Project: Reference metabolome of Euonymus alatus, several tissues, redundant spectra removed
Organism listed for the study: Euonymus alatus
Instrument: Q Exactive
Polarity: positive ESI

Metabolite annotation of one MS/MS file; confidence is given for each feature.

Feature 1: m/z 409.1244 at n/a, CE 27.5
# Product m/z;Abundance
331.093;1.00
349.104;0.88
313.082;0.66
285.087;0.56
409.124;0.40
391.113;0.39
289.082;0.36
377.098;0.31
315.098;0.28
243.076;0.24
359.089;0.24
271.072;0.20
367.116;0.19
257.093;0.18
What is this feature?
Ion C18H21N2O9+; neutral C18H20N2O9, RDBE 10; structure open.
Annotated peaks: 243.076 C13H11N2O3+; 257.093 C14H13N2O3+; 271.072 C14H11N2O4+; 285.087 C15H13N2O4+; 289.082 C14H13N2O5+; 313.082 C16H13N2O5+ loss of C2H8O4; 315.098 C16H15N2O5+ loss of C2H6O4; 331.093 C16H15N2O6+ loss of C2H6O3; 349.104 C16H17N2O7+ loss of C2H4O2; 359.089 C17H15N2O7+ loss of CH6O2; 367.116 C16H19N2O8+ loss of C2H2O; 377.098 C17H17N2O8+ loss of CH4O; 409.124 C18H21N2O9+ (precursor)

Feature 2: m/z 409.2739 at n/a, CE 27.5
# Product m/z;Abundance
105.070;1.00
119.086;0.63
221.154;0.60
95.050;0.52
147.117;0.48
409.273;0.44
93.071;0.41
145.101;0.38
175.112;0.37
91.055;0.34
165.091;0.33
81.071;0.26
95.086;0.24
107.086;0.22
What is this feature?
Ion formula C27H37O3+; adduct and structure open.
Annotated peaks: 81.071 C6H9+; 91.055 C7H7+; 93.071 C7H9+; 95.050 C6H7O+; 95.086 C7H11+; 105.070 C8H9+; 107.086 C8H11+; 119.086 C9H11+; 145.101 C11H13+; 147.117 C11H15+; 165.091 C10H13O2+; 175.112 C12H15O+; 221.154 C14H21O2+; 409.273 C27H37O3+ (precursor)

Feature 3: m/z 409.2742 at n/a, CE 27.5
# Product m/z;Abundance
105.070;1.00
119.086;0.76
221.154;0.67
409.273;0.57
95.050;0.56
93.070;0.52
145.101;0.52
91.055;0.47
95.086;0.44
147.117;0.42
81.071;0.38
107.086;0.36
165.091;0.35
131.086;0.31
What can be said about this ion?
Ion formula C27H37O3+; adduct and structure open. Class: Prenol lipids.
Annotated peaks: 81.071 C6H9+; 91.055 C7H7+; 93.070 C7H9+; 95.050 C6H7O+; 95.086 C7H11+; 105.070 C8H9+; 107.086 C8H11+; 119.086 C9H11+; 131.086 C10H11+; 145.101 C11H13+; 147.117 C11H15+; 165.091 C10H13O2+; 221.154 C14H21O2+; 409.273 C27H37O3+ (precursor)

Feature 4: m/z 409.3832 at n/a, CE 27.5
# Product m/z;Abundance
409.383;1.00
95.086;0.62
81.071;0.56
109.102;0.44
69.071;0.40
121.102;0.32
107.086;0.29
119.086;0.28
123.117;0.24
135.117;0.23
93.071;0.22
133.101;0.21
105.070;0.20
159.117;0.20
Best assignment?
Precursor ion composition C30H49+; no structure assigned.
Annotated peaks: 69.071 C5H9+; 81.071 C6H9+; 93.071 C7H9+; 95.086 C7H11+; 105.070 C8H9+; 107.086 C8H11+; 109.102 C8H13+; 119.086 C9H11+; 121.102 C9H13+; 123.117 C9H15+; 133.101 C10H13+; 135.117 C10H15+; 159.117 C12H15+; 409.383 C30H49+ (precursor)

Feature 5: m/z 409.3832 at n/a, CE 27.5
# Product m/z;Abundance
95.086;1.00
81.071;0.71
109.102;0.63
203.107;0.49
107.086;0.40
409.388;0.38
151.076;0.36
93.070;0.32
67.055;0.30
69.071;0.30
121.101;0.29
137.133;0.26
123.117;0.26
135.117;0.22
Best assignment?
Ion formula C30H49+; adduct and structure open.
Annotated peaks: 67.055 C5H7+; 69.071 C5H9+; 81.071 C6H9+; 93.070 C7H9+; 95.086 C7H11+; 107.086 C8H11+; 109.102 C8H13+; 121.101 C9H13+; 123.117 C9H15+; 135.117 C10H15+; 137.133 C10H17+; 409.388 C30H49+ (precursor)

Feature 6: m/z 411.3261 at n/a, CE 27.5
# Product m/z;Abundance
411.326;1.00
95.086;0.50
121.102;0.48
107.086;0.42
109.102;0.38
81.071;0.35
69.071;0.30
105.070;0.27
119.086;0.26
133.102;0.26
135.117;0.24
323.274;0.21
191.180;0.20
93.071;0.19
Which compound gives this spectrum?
Ion formula C28H43O2+; adduct and structure open.
Annotated peaks: 69.071 C5H9+; 81.071 C6H9+; 93.071 C7H9+; 95.086 C7H11+; 105.070 C8H9+; 107.086 C8H11+; 109.102 C8H13+; 119.086 C9H11+; 121.102 C9H13+; 133.102 C10H13+; 135.117 C10H15+; 191.180 C14H23+; 323.274 C24H35+ loss of C4H8O2; 411.326 C28H43O2+ (precursor)

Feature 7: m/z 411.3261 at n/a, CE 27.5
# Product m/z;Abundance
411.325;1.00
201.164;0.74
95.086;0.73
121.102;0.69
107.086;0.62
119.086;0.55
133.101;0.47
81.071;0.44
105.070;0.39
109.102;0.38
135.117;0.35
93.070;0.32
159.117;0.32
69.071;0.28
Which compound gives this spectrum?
Ion formula C28H43O2+; adduct and structure open.
Annotated peaks: 69.071 C5H9+; 81.071 C6H9+; 93.070 C7H9+; 95.086 C7H11+; 105.070 C8H9+; 107.086 C8H11+; 109.102 C8H13+; 119.086 C9H11+; 121.102 C9H13+; 133.101 C10H13+; 135.117 C10H15+; 159.117 C12H15+; 201.164 C15H21+; 411.325 C28H43O2+ (precursor)

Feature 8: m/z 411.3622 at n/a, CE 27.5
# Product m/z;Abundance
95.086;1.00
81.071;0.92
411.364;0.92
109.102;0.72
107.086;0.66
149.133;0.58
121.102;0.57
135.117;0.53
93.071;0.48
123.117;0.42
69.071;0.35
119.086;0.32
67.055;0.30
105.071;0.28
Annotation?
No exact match. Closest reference: Dipterocarpol, CC(C)=CCCC(C)(O)C1CCC2(C)C1CCC1C3(C)CCC(=O)C(C)(C)C3CCC12C ([M+H-H2O]+ 425.3778), shifted by -14.0157 (-CH2). That gives C29H47O+.
Annotated peaks: 67.055 C5H7+; 69.071 C5H9+; 81.071 C6H9+; 93.071 C7H9+; 95.086 C7H11+; 105.071 C8H9+; 107.086 C8H11+; 109.102 C8H13+; 119.086 C9H11+; 121.102 C9H13+; 123.117 C9H15+; 135.117 C10H15+; 149.133 C11H17+; 411.364 C29H47O+ (precursor)

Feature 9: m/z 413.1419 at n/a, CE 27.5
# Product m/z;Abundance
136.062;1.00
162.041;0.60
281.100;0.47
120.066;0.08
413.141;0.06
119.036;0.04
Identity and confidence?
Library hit: N6-Threonylcarbamoyladenosine; C15H20N6O8; [M+H]+; c12ncn(C3OC(CO)C(O)C3O)c1ncnc2NC(=O)NC(C(=O)O)C(C)O. Isomers are not excluded.
Annotated peaks: 119.036 C5H3N4+; 120.066 C4H10NO3+ (piece *NC(C(=O)O)C(C)O); 136.062 C5H6N5+ protonated adenine; 162.041 C6H4N5O+; 281.100 C10H13N6O4+ (piece *n1cnc2c(NC(=O)NC(C(=O)O)C(C)O)ncnc21); 413.141 C15H21N6O8+ (precursor)

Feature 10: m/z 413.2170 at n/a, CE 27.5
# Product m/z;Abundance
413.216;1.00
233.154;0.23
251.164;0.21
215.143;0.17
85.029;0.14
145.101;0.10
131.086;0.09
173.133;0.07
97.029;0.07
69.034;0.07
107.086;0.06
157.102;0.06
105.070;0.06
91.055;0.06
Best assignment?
Ion C21H33O8+, likely [M+H]+ of C21H32O8; structure open. Class: Prenol lipids.
Annotated peaks: 69.034 C4H5O+; 85.029 C4H5O2+; 91.055 C7H7+; 97.029 C5H5O2+; 105.070 C8H9+; 107.086 C8H11+; 131.086 C10H11+; 145.101 C11H13+; 157.102 C12H13+; 173.133 C13H17+; 215.143 C15H19O+; 233.154 C15H21O2+; 251.164 C15H23O3+; 413.216 C21H33O8+ (precursor)

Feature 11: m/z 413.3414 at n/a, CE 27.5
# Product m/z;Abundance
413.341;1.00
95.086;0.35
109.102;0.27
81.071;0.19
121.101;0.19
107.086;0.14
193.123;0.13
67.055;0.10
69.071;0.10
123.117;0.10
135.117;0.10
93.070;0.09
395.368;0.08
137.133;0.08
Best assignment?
Level 3: related to the [M+H-H2O]+ ion of Protopanaxadiol, CC(C)=CCCC(C)(O)C1CCC2(C)C1C(O)CC1C3(C)CCC(O)C(C)(C)C3CCC12C, with -C2H6 (-30.0470 Da). Ion formula C28H45O2+. The formula is firmer than the structure.
Annotated peaks: 67.055 C5H7+; 69.071 C5H9+; 81.071 C6H9+; 93.070 C7H9+; 95.086 C7H11+; 107.086 C8H11+; 109.102 C8H13+; 121.101 C9H13+; 123.117 C9H15+; 135.117 C10H15+; 137.133 C10H17+; 413.341 C28H45O2+ (precursor)

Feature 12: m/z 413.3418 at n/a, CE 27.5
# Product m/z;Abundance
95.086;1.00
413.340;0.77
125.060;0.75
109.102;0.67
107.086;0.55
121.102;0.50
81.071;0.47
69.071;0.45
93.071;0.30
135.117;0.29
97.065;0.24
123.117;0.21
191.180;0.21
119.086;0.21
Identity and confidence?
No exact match. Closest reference: Dipterocarpol, CC(C)=CCCC(C)(O)C1CCC2(C)C1CCC1C3(C)CCC(=O)C(C)(C)C3CCC12C ([M+H]+ 443.3884), shifted by -30.0470 (-C2H6). Ion C28H45O2+, neutral C28H44O2. The link is tentative.
Annotated peaks: 69.071 C5H9+; 81.071 C6H9+; 93.071 C7H9+; 95.086 C7H11+; 97.065 C6H9O+; 107.086 C8H11+; 109.102 C8H13+; 119.086 C9H11+; 121.102 C9H13+; 123.117 C9H15+; 135.117 C10H15+; 191.180 C14H23+; 413.340 C28H45O2+ (precursor)

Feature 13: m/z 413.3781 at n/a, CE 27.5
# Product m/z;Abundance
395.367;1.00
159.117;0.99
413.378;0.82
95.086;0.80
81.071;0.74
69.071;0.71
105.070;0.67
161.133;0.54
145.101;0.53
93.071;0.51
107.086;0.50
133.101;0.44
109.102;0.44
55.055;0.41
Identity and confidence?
Ion formula C29H49O+; adduct and structure open. Class: Steroids and steroid derivatives.
Annotated peaks: 55.055 C4H7+; 69.071 C5H9+; 81.071 C6H9+; 93.071 C7H9+; 95.086 C7H11+; 105.070 C8H9+; 107.086 C8H11+; 109.102 C8H13+; 133.101 C10H13+; 145.101 C11H13+; 159.117 C12H15+; 161.133 C12H17+; 395.367 C29H47+ loss of H2O; 413.378 C29H49O+ (precursor)

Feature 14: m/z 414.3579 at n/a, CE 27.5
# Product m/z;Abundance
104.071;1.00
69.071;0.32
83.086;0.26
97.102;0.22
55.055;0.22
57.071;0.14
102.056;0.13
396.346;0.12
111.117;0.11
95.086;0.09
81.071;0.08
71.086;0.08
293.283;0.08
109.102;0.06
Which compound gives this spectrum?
Ion formula C24H48NO4+; adduct and structure open. Class: Carboxylic acids and derivatives.
Annotated peaks: 55.055 C4H7+; 57.071 C4H9+; 69.071 C5H9+; 71.086 C5H11+; 81.071 C6H9+; 83.086 C6H11+; 95.086 C7H11+; 97.102 C7H13+; 102.056 C4H8NO2+; 104.071 C4H10NO2+; 109.102 C8H13+; 111.117 C8H15+

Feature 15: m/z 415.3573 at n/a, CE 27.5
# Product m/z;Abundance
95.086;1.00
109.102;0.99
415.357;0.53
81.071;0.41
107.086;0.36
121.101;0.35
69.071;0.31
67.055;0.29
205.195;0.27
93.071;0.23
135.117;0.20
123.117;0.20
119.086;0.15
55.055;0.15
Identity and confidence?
Ion C28H47O2+, likely [M+H]+ of C28H46O2; structure open.
Annotated peaks: 55.055 C4H7+; 67.055 C5H7+; 69.071 C5H9+; 81.071 C6H9+; 93.071 C7H9+; 95.086 C7H11+; 107.086 C8H11+; 109.102 C8H13+; 119.086 C9H11+; 121.101 C9H13+; 123.117 C9H15+; 135.117 C10H15+; 205.195 C15H25+; 415.357 C28H47O2+ (precursor)

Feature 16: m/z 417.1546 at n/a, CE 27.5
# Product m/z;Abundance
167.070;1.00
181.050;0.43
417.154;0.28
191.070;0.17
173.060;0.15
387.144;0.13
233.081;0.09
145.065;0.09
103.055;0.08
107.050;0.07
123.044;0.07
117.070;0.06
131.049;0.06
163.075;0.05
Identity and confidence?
Ion formula C22H25O8+; adduct and structure open.
Annotated peaks: 103.055 C8H7+; 107.050 C7H7O+; 117.070 C9H9+; 123.044 C7H7O2+; 131.049 C9H7O+; 145.065 C10H9O+; 163.075 C10H11O2+; 167.070 C9H11O3+; 173.060 C11H9O2+; 181.050 C9H9O4+; 191.070 C11H11O3+; 233.081 C13H13O4+; 387.144 C21H23O7+ loss of CH2O; 417.154 C22H25O8+ (precursor)

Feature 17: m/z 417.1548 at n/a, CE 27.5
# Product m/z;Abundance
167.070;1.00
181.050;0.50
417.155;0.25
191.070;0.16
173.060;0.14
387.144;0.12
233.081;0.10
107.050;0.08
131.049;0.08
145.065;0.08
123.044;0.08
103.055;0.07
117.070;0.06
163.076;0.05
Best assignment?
Ion formula C22H25O8+; adduct and structure open. Class: Furanoid lignans.
Annotated peaks: 103.055 C8H7+; 107.050 C7H7O+; 117.070 C9H9+; 123.044 C7H7O2+; 131.049 C9H7O+; 145.065 C10H9O+; 163.076 C10H11O2+; 167.070 C9H11O3+; 173.060 C11H9O2+; 181.050 C9H9O4+; 191.070 C11H11O3+; 233.081 C13H13O4+; 387.144 C21H23O7+ loss of CH2O; 417.155 C22H25O8+ (precursor)

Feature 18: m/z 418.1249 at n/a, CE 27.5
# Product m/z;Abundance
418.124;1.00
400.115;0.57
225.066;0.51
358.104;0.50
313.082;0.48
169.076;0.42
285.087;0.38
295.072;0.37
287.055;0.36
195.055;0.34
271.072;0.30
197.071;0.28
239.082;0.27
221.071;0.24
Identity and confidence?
Ion C19H20N3O8+, likely [M+H]+ of C19H19N3O8; structure open.
Annotated peaks: 169.076 C11H9N2+; 195.055 C12H7N2O+; 197.071 C12H9N2O+; 221.071 C14H9N2O+; 225.066 C13H9N2O2+; 239.082 C14H11N2O2+; 271.072 C14H11N2O4+; 285.087 C15H13N2O4+; 287.055 C15H11O6+; 295.072 C16H11N2O4+; 313.082 C16H13N2O5+; 358.104 C17H16N3O6+ loss of C2H4O2; 400.115 C19H18N3O7+ loss of H2O; 418.124 C19H20N3O8+ (precursor)

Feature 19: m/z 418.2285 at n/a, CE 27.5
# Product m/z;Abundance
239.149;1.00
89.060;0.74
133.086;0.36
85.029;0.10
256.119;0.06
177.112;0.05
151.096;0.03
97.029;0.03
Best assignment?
Ion C16H36NO11+, likely [M+NH4]+ of C16H32O11; structure open.
Chance of each structure for C16H32O11 [M+NH4]+: OCCOCCOCCOCCOCCOC1OC(CO)C(O)C(O)C1O (in silico) (20%); other (80%)
Annotated peaks: 85.029 C4H5O2+; 89.060 C4H9O2+; 133.086 C6H13O3+; 177.112 C8H17O4+; 239.149 C10H23O6+

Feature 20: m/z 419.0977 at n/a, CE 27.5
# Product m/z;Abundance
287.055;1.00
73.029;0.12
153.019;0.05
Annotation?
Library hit: Kaempferol-3-O-arabinoside; C20H18O10; [M+H]+; O=c1c(OC2OCC(O)C(O)C2O)c(-c2ccc(O)cc2)oc2cc(O)cc(O)c12. A positional isomer or stereoisomer could give the same spectrum. Compound class: Phenylpropanoids and polyketides > Flavonoids.
Annotated peaks: 73.029 C3H5O2+; 153.019 C7H5O4+; 287.055 C15H11O6+
